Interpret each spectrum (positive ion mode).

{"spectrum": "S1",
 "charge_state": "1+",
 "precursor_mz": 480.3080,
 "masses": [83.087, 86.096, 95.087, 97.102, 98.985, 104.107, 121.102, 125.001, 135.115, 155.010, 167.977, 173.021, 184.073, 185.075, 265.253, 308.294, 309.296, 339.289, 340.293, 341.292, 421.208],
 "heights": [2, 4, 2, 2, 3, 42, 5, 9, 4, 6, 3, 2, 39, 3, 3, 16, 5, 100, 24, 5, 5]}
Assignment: Composition C23H47NO7P+; not identified further. Class: Glycerophospholipids. Estimated probability 1.00. It comes off at 392 s.
Assigned peaks: 339.289 C21H39O3+ (C2H8NO4P lost); 308.294 C20H38NO+ (C3H9O6P lost); 184.073 C5H15NO4P+; 155.010 C3H8O5P+; 121.102 C9H13+; 104.107 C5H14NO+; 86.096 C5H12N+

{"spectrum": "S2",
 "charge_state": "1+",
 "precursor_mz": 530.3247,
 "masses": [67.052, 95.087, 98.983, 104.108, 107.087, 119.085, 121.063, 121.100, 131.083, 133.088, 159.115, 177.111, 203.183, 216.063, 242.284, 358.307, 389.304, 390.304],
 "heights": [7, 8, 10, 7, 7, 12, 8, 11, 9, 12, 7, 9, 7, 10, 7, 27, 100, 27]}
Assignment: lysophosphatidylethanolamine; LPE 22:4; C27H48NO7P; [M+H]+. It comes off at 398 s.
Assigned peaks: 389.304 C25H41O3+ (C2H8NO4P lost); 242.284 C16H36N+; 216.063 C5H15NO6P+; 121.100 C9H13+; 119.085 C9H11+; 98.983 H4O4P+

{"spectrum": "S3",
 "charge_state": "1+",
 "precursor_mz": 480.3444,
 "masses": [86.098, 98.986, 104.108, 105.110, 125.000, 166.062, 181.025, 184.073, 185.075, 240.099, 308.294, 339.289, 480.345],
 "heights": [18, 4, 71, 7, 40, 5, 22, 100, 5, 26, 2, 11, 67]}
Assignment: Ion C24H51NO6P+, likely [M+H]+ of C24H50NO6P; structure open. Estimated probability 0.99. It comes off at 396 s.
Assigned peaks: 480.345 precursor; 339.289 C21H39O3+ (C3H12NO3P lost); 240.099 C8H19NO5P+; 184.073 C5H15NO4P+; 181.025 C5H10O5P+; 166.062 C5H13NO3P+; 125.000 C2H6O4P+; 104.108 C5H14NO+

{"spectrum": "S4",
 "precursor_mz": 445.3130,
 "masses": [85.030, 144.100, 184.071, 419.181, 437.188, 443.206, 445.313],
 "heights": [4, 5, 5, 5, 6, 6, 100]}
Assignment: Not annotated. It comes off at 393 s.

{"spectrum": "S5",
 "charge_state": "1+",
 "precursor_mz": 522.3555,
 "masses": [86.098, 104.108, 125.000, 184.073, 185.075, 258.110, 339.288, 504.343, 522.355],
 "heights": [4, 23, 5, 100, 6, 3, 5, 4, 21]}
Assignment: lysophosphatidylcholine; LPC 18:1; C26H52NO7P; [M+H]+. It comes off at 394 s.
Assigned peaks: 522.355 precursor; 504.343 C26H51NO6P+ (H2O lost); 339.288 C21H39O3+ (C5H14NO4P lost); 184.073 C5H15NO4P+; 125.000 C2H6O4P+; 104.108 C5H14NO+

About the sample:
Organism or sample type: Mus musculus
Mass spectrometer: impact
Preparation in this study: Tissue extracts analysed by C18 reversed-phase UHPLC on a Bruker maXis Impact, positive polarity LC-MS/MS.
Method: C18 RP-UHPLC positive maXis Impact
Material: cervix
